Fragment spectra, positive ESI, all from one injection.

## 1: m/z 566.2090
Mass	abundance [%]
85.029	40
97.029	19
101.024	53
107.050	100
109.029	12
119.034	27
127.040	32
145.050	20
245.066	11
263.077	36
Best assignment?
Ion formula C23H36NO15+; adduct and structure open. Eluted at 373 s.
Assigned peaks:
- 85.029 C4H5O2+
- 97.029 C5H5O2+
- 101.024 C4H5O3+
- 107.050 C7H7O+
- 109.029 C6H5O2+
- 119.034 C4H7O4+
- 127.040 C6H7O3+
- 145.050 C6H9O4+
- 245.066 C10H13O7+
- 263.077 C10H15O8+

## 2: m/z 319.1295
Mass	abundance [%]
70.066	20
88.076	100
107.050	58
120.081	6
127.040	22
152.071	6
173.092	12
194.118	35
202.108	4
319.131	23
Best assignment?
Ion formula C16H19N2O5+; adduct and structure open. Eluted at 374 s.
Assigned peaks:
- 70.066 C4H8N+
- 88.076 C4H10NO+
- 107.050 C7H7O+
- 120.081 C8H10N+
- 127.040 C6H7O3+
- 152.071 C8H10NO2+
- 173.092 C7H13N2O3+
- 194.118 C11H16NO2+
- 319.131 C16H19N2O5+ precursor

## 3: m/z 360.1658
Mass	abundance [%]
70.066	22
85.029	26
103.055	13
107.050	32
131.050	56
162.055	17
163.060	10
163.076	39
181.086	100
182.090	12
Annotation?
Ion formula C16H26NO8+; adduct and structure open. Eluted at 374 s.
Assigned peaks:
- 85.029 C4H5O2+
- 103.055 C8H7+
- 107.050 C7H7O+
- 131.050 C9H7O+
- 162.055 C9H8NO2+
- 163.060 C6H11O5+
- 163.076 C10H11O2+
- 181.086 C10H13O3+

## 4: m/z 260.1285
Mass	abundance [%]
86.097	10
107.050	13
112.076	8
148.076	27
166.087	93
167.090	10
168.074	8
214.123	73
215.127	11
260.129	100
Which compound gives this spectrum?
Ion C15H18NO3+, likely [M+H]+ of C15H17NO3; structure open. Eluted at 374 s.
Assigned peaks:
- 86.097 C5H12N+
- 107.050 C7H7O+
- 112.076 C6H10NO+
- 148.076 C9H10NO+
- 166.087 C9H12NO2+ (C6H6O lost)
- 214.123 C14H16NO+ (CH2O2 lost)
- 260.129 C15H18NO3+ precursor

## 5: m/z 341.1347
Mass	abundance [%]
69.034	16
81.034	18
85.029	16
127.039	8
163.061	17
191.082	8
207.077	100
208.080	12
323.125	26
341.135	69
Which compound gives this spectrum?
Ion C15H21N2O7+, likely [M+H]+ of C15H20N2O7; structure open. Eluted at 374 s.
Assigned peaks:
- 69.034 C4H5O+
- 81.034 C5H5O+
- 85.029 C4H5O2+
- 127.039 C6H7O3+
- 163.061 C6H11O5+
- 191.082 C10H11N2O2+
- 207.077 C10H11N2O3+
- 323.125 C15H19N2O6+ (H2O lost)
- 341.135 C15H21N2O7+ precursor

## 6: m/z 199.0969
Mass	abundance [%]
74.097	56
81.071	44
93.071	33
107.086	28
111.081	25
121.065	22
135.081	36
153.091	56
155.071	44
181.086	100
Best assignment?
Ion C10H15O4+, likely [M+H]+ of C10H14O4; structure open. Eluted at 375 s.
Assigned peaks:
- 81.071 C6H9+
- 93.071 C7H9+
- 107.086 C8H11+ (C2H4O4 lost)
- 111.081 C7H11O+ (C3H4O3 lost)
- 121.065 C8H9O+ (C2H6O3 lost)
- 135.081 C9H11O+ (CH2O2 + H2O lost)
- 153.091 C9H13O2+ (CH2O2 lost)
- 155.071 C8H11O3+ (C2H4O lost)
- 181.086 C10H13O3+ (H2O lost)

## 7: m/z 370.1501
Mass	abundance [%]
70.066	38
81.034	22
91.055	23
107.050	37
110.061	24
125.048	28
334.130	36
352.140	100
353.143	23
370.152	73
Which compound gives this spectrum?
Ion C17H24NO8+, likely [M+H]+ of C17H23NO8; structure open. Eluted at 376 s.
Assigned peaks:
- 70.066 C4H8N+
- 81.034 C5H5O+
- 91.055 C7H7+
- 107.050 C7H7O+
- 110.061 C6H8NO+
- 125.048 C6H7NO2+•
- 334.130 C17H20NO6+ (2 H2O lost)
- 352.140 C17H22NO7+ (H2O lost)
- 370.152 C17H24NO8+ precursor

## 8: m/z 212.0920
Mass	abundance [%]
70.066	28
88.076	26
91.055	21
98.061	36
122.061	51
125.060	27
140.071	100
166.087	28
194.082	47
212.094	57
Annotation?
Unassigned. Eluted at 377 s.

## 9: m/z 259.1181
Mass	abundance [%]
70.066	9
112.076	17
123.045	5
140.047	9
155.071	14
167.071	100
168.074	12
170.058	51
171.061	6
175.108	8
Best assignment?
Ion C12H19O6+, likely [M+H]+ of C12H18O6; structure open. Eluted at 377 s.
Assigned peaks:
- 123.045 C7H7O2+
- 155.071 C8H11O3+
- 167.071 C9H11O3+ (C3H8O3 lost)
- 170.058 C8H10O4+•
Possible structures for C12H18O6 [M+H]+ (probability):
- 0.30 3-[4-(hydroxymethyl)-2,6-dimethoxyphenoxy]propane-1,2-diol, COc1cc(CO)cc(OC)c1OCC(O)CO
- 0.06 COc1cc(CO)cc(OC)c1OC(CO)CO (in silico)
- 0.64 other

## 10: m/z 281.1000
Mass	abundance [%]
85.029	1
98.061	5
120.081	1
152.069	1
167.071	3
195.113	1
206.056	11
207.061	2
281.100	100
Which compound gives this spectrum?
Ion C12H18NaO6+, likely [M+Na]+ of C12H18O6; structure open. Eluted at 377 s.
Assigned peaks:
- 85.029 C4H5O2+
- 167.071 C9H11O3+
- 206.056 C9H11NaO4+•
- 281.100 C12H18NaO6+ precursor
Possible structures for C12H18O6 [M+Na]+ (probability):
- 0.20 3-[4-(hydroxymethyl)-2,6-dimethoxyphenoxy]propane-1,2-diol, COc1cc(CO)cc(OC)c1OCC(O)CO
- 0.12 3-(3,4,5-trimethoxyphenoxy)propane-1,2-diol, COc1cc(OCC(O)CO)cc(OC)c1OC
- 0.06 COc1cc(CO)cc(OC)c1OC(CO)CO (in silico)
- 0.62 other

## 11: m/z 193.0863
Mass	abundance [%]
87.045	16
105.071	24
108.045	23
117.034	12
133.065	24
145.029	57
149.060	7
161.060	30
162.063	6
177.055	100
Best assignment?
Ion formula C11H13O3+; adduct and structure open. May be an in-source fragment. Eluted at 377 s.
Assigned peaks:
- 87.045 C4H7O2+
- 105.071 C8H9+ (C3H4O3 lost)
- 117.034 C8H5O+ (C3H8O2 lost)
- 133.065 C9H9O+ (C2H4O2 lost)
- 145.029 C9H5O2+ (C2H8O lost)
- 149.060 C9H9O2+ (C2H4O lost)
- 161.060 C10H9O2+ (CH4O lost)
- 177.055 C10H9O3+ (CH4 lost)

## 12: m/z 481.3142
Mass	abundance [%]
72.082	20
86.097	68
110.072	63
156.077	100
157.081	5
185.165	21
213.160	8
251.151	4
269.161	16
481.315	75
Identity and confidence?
Ion C23H41N6O5+, likely [M+H]+ of C23H40N6O5; structure open. Eluted at 378 s.
Assigned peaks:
- 72.082 C4H10N+
- 86.097 C5H12N+
- 110.072 C5H8N3+
- 156.077 C6H10N3O2+
- 185.165 C10H21N2O+
- 213.160 C11H21N2O2+
- 251.151 C12H19N4O2+
- 269.161 C12H21N4O3+
- 481.315 C23H41N6O5+ precursor

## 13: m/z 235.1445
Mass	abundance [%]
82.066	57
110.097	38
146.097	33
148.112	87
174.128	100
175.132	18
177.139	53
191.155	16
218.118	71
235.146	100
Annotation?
Ion C13H19N2O2+, likely [M+H]+ of C13H18N2O2; structure open. Eluted at 378 s.
Assigned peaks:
- 82.066 C5H8N+
- 110.097 C7H12N+
- 146.097 C10H12N+ (C3H7NO2 lost)
- 148.112 C10H14N+ (C3H5NO2 lost)
- 174.128 C12H16N+ (CH3NO2 lost)
- 177.139 C11H17N2+ (C2H2O2 lost)
- 191.155 C12H19N2+ (CO2 lost)
- 218.118 C13H16NO2+ (NH3 lost)
- 235.146 C13H19N2O2+ precursor

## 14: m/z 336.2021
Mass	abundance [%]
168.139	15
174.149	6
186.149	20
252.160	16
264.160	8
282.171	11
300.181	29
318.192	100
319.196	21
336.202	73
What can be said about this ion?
Ion C15H30NO7+, likely [M+H]+ of C15H29NO7; structure open. Eluted at 378 s.
Assigned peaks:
- 168.139 C10H18NO+
- 174.149 C9H20NO2+
- 186.149 C10H20NO2+
- 252.160 C14H22NO3+ (CH8O4 lost)
- 282.171 C15H24NO4+ (3 H2O lost)
- 300.181 C15H26NO5+ (2 H2O lost)
- 318.192 C15H28NO6+ (H2O lost)
- 336.202 C15H30NO7+ precursor

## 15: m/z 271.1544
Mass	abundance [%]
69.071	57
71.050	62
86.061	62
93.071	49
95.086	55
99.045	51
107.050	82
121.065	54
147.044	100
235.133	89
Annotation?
Ion C14H23O5+, likely [M+H]+ of C14H22O5; structure open. Eluted at 379 s.
Assigned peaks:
- 69.071 C5H9+
- 71.050 C4H7O+
- 93.071 C7H9+
- 95.086 C7H11+
- 99.045 C5H7O2+
- 107.050 C7H7O+
- 121.065 C8H9O+
- 147.044 C9H7O2+
- 235.133 C14H19O3+ (2 H2O lost)

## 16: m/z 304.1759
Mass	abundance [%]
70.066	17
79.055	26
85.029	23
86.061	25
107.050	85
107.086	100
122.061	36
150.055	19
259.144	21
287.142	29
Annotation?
Ion formula C14H26NO6+; adduct and structure open. Eluted at 379 s.
Assigned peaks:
- 79.055 C6H7+
- 85.029 C4H5O2+
- 107.050 C7H7O+
- 107.086 C8H11+
- 150.055 C8H8NO2+

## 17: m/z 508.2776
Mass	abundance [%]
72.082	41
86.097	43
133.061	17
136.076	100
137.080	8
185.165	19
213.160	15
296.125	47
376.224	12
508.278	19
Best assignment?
Ion C24H38N5O7+, likely [M+H]+ of C24H37N5O7; structure open. Eluted at 380 s.
Assigned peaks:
- 72.082 C4H10N+
- 86.097 C5H12N+
- 133.061 C4H9N2O3+
- 136.076 C8H10NO+
- 185.165 C10H21N2O+
- 213.160 C11H21N2O2+
- 296.125 C13H18N3O5+
- 376.224 C20H30N3O4+
- 508.278 C24H38N5O7+ precursor

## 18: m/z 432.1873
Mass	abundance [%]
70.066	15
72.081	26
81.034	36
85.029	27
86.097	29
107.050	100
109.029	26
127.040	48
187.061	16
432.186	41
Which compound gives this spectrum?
Ion formula C19H30NO10+; adduct and structure open. Eluted at 380 s.
Assigned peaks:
- 81.034 C5H5O+
- 85.029 C4H5O2+
- 107.050 C7H7O+
- 109.029 C6H5O2+
- 127.040 C6H7O3+
- 187.061 C8H11O5+
- 432.186 C19H30NO10+ precursor

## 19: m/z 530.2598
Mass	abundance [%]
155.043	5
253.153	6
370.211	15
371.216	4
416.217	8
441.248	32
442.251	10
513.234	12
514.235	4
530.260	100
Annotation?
Ion C24H37N5NaO7+, likely [M+Na]+ of C24H37N5O7; structure open. Eluted at 381 s.
Assigned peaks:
- 155.043 C4H8N2NaO3+
- 441.248 C22H34N4NaO4+ (C2H3NO3 lost)
- 513.234 C24H34N4NaO7+ (NH3 lost)
- 530.260 C24H37N5NaO7+ precursor

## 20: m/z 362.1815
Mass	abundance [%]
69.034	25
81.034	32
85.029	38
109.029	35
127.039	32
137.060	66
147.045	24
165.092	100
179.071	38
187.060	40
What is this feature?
Ion C16H28NO8+, likely [M+NH4]+ of C16H24O8; structure open. Eluted at 382 s.
Assigned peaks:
- 69.034 C4H5O+
- 81.034 C5H5O+
- 85.029 C4H5O2+
- 109.029 C6H5O2+
- 127.039 C6H7O3+
- 137.060 C8H9O2+
- 147.045 C9H7O2+
- 165.092 C10H13O2+
- 179.071 C10H11O3+
- 187.060 C8H11O5+

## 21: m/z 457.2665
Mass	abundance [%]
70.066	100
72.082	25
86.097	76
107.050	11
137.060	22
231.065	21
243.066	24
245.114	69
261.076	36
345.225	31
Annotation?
Ion C21H37N4O7+, likely [M+H]+ of C21H36N4O7; structure open. Eluted at 382 s.
Assigned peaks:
- 70.066 C4H8N+
- 72.082 C4H10N+
- 86.097 C5H12N+
- 107.050 C7H7O+
- 137.060 C8H9O2+
- 231.065 C11H9N3O3+•
- 243.066 C14H11O4+
- 245.114 C10H17N2O5+

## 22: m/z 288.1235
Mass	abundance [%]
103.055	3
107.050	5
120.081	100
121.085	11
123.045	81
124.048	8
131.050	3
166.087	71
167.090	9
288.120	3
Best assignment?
Ion C16H18NO4+, likely [M+H]+ of C16H17NO4; structure open. Eluted at 383 s.
Assigned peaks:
- 107.050 C7H7O+
- 120.081 C8H10N+
- 123.045 C7H7O2+
- 166.087 C9H12NO2+

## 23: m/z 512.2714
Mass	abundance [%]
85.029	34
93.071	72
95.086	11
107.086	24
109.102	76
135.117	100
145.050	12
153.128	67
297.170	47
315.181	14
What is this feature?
Ion C22H42NO12+, likely [M+NH4]+ of C22H38O12; structure open. Class: Prenol lipids. Eluted at 386 s.
Assigned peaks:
- 85.029 C4H5O2+
- 93.071 C7H9+
- 95.086 C7H11+
- 107.086 C8H11+
- 109.102 C8H13+
- 135.117 C10H15+
- 145.050 C6H9O4+
- 153.128 C10H17O+
- 315.181 C16H27O6+

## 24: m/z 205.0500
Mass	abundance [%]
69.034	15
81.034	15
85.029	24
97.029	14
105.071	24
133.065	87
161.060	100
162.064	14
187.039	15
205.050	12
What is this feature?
Ion formula C11H9O4+; adduct and structure open. Eluted at 386 s.
Assigned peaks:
- 69.034 C4H5O+
- 81.034 C5H5O+
- 85.029 C4H5O2+
- 97.029 C5H5O2+
- 105.071 C8H9+ (C3O4 lost)
- 133.065 C9H9O+ (C2O3 lost)
- 161.060 C10H9O2+ (CO2 lost)
- 187.039 C11H7O3+ (H2O lost)
- 205.050 C11H9O4+ precursor

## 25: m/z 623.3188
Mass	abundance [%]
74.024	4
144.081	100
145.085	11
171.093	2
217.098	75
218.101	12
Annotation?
No annotation. Eluted at 387 s.

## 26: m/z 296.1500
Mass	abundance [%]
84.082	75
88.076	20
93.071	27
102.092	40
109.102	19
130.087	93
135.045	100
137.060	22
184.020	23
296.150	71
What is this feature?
Ion formula C15H22NO5+; adduct and structure open. Eluted at 387 s.
Assigned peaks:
- 84.082 C5H10N+
- 88.076 C4H10NO+
- 93.071 C7H9+
- 102.092 C5H12NO+
- 109.102 C8H13+
- 130.087 C6H12NO2+
- 135.045 C8H7O2+
- 137.060 C8H9O2+
- 296.150 C15H22NO5+ precursor

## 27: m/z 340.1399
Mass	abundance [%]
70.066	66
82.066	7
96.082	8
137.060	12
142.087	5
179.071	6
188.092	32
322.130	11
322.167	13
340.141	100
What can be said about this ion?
Ion formula C16H22NO7+; adduct and structure open. Eluted at 388 s.
Assigned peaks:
- 70.066 C4H8N+
- 82.066 C5H8N+
- 96.082 C6H10N+
- 137.060 C8H9O2+
- 142.087 C7H12NO2+
- 179.071 C10H11O3+
- 188.092 C8H14NO4+
- 322.130 C16H20NO6+ (H2O lost)
- 340.141 C16H22NO7+ precursor

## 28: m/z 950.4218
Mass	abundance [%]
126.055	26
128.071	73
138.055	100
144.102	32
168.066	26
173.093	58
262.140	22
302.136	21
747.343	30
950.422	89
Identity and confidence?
Ion C39H64N7O20+, likely [M+H]+ of C39H63N7O20; structure open. Class: Carboxylic acids and derivatives. Eluted at 389 s.
Assigned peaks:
- 126.055 C6H8NO2+
- 128.071 C6H10NO2+
- 138.055 C7H8NO2+
- 144.102 C7H14NO2+
- 168.066 C8H10NO3+
- 173.093 C7H13N2O3+
- 262.140 C10H20N3O5+
- 302.136 C12H20N3O6+
- 950.422 C39H64N7O20+ precursor
Possible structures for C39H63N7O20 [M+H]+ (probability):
- 0.54 Cymbidine A, CC(=O)NC1C(OC2C3COC(O3)C(NC(C)=O)C2OC(C)C(=O)NC(C(=O)NC(CCC(=O)NC(CCCC(N)C(=O)O)C(=O)NC(C)C(=O)O)C(=O)O)C(C)C)OC(CO)C(O)C1O
- 0.46 other

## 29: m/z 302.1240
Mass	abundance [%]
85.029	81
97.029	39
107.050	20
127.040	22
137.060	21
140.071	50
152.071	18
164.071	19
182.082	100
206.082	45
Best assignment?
Ion C13H20NO7+, likely [M+H]+ of C13H19NO7; structure open. Eluted at 389 s.
Assigned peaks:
- 85.029 C4H5O2+
- 97.029 C5H5O2+
- 107.050 C7H7O+
- 127.040 C6H7O3+
- 137.060 C8H9O2+
- 140.071 C7H10NO2+
- 152.071 C8H10NO2+
- 164.071 C9H10NO2+
- 182.082 C9H12NO3+
- 206.082 C11H12NO3+ (C2H8O4 lost)
Possible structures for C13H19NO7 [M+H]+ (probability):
- 0.20 CCC1=C(C)C(=O)N(C2OC(CO)C(O)C(O)C2O)C1=O
- 0.80 other

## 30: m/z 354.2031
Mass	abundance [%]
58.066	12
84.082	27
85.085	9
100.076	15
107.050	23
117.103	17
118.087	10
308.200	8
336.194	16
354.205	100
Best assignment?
Formula only (level 4): C17H27N3O5, [M+H]+. Eluted at 389 s.
Assigned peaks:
- 58.066 C3H8N+
- 84.082 C5H10N+
- 100.076 C5H10NO+
- 107.050 C7H7O+
- 117.103 C5H13N2O+
- 118.087 C5H12NO2+
- 336.194 C17H26N3O4+ (H2O lost)
- 354.205 C17H28N3O5+ precursor

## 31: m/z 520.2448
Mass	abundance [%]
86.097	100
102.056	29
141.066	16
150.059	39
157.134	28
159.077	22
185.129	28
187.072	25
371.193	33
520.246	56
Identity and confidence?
Ion C21H38N5O8S+, likely [M+H]+ of C21H37N5O8S; structure open. Eluted at 389 s.
Assigned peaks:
- 86.097 C5H12N+
- 102.056 C4H8NO2+
- 141.066 C6H9N2O2+
- 150.059 C5H12NO2S+
- 157.134 C8H17N2O+
- 159.077 C6H11N2O3+
- 185.129 C9H17N2O2+
- 187.072 C7H11N2O4+
- 371.193 C16H27N4O6+
- 520.246 C21H38N5O8S+ precursor

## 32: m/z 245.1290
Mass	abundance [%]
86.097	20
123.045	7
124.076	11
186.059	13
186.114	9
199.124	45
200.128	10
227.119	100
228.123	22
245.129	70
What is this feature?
Ion formula C14H17N2O2+; adduct and structure open. Eluted at 389 s.
Assigned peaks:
- 86.097 C5H12N+
- 123.045 C7H7O2+
- 124.076 C7H10NO+
- 199.124 C13H15N2+ (CH2O2 lost)
- 227.119 C14H15N2O+ (H2O lost)
- 245.129 C14H17N2O2+ precursor

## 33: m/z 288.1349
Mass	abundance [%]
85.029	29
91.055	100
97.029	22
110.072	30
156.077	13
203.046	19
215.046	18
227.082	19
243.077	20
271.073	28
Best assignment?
Ion formula C15H18N3O3+; adduct and structure open. Eluted at 390 s.
Assigned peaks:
- 85.029 C4H5O2+
- 91.055 C7H7+
- 97.029 C5H5O2+
- 110.072 C5H8N3+
- 156.077 C6H10N3O2+
- 203.046 C10H7N2O3+ (C5H11N lost)
- 215.046 C11H7N2O3+ (C4H11N lost)
- 227.082 C13H11N2O2+ (C2H7NO lost)
- 243.077 C13H11N2O3+ (C2H7N lost)

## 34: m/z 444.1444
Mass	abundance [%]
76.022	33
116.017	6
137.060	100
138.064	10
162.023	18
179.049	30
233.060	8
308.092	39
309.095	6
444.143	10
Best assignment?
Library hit: COc1cc(CNC(CCC(=O)NC(CS)C(=O)NCC(=O)O)C(=O)O)ccc1O; C18H25N3O8S; [M+H]+. No standard was run, so an isomer is possible. Eluted at 390 s.
Assigned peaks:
- 76.022 C2H6NS+
- 116.017 C4H6NOS+
- 137.060 C8H9O2+ (*Cc1ccc(O)c(OC)c1)
- 162.023 C5H8NO3S+ (*C(CS)C(=O)NCC(=O)O)
- 179.049 C5H11N2O3S+ (*NC(CS)C(=O)NCC(=O)O)
- 308.092 C10H18N3O6S+ (*NC(CCC(=O)NC(CS)C(=O)NCC(=O)O)C(=O)O)
- 444.143 C18H26N3O8S+ precursor

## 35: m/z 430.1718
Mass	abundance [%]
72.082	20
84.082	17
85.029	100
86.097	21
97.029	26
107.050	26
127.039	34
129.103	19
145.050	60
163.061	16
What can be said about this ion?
Ion formula C19H28NO10+; adduct and structure open. Eluted at 390 s.
Assigned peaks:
- 72.082 C4H10N+
- 84.082 C5H10N+
- 85.029 C4H5O2+
- 86.097 C5H12N+
- 97.029 C5H5O2+
- 107.050 C7H7O+
- 127.039 C6H7O3+
- 145.050 C6H9O4+
- 163.061 C6H11O5+

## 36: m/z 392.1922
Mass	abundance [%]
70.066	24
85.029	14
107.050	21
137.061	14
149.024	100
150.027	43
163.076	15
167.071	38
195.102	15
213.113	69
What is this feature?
Ion formula C17H30NO9+; adduct and structure open. Eluted at 390 s.
Assigned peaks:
- 85.029 C4H5O2+
- 107.050 C7H7O+
- 137.061 C8H9O2+
- 149.024 C8H5O3+
- 163.076 C10H11O2+
- 167.071 C9H11O3+
- 195.102 C11H15O3+
- 213.113 C11H17O4+

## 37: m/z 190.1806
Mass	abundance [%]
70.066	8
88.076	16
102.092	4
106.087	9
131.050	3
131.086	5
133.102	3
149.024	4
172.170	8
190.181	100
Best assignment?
Ion formula C10H24NO2+; adduct and structure open. Eluted at 392 s.
Assigned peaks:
- 172.170 C10H22NO+ (H2O lost)
- 190.181 C10H24NO2+ precursor

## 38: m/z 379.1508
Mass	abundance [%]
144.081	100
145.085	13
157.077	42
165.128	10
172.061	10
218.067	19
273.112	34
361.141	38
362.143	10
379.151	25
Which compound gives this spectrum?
Ion C18H23N2O7+, likely [M+H]+ of C18H22N2O7; structure open. Eluted at 392 s.
Assigned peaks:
- 144.081 C10H10N+
- 157.077 C10H9N2+
- 165.128 C11H17O+
- 172.061 C7H10NO4+
- 218.067 C8H12NO6+
- 361.141 C18H21N2O6+ (H2O lost)
- 379.151 C18H23N2O7+ precursor
Possible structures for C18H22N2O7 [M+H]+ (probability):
- 0.06 O=C(CN1Cc2[nH]c3ccccc3c2CC1C(=O)O)C(O)C(O)C(O)CO (in silico)
- 0.04 O=C(O)C1Cc2c([nH]c3ccccc23)CN1CC1(O)OC(CO)C(O)C1O (in silico)
- 0.90 other

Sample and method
Source: Cyrtopodium glutiniferum
Instrument: Q Exactive Plus
Preparation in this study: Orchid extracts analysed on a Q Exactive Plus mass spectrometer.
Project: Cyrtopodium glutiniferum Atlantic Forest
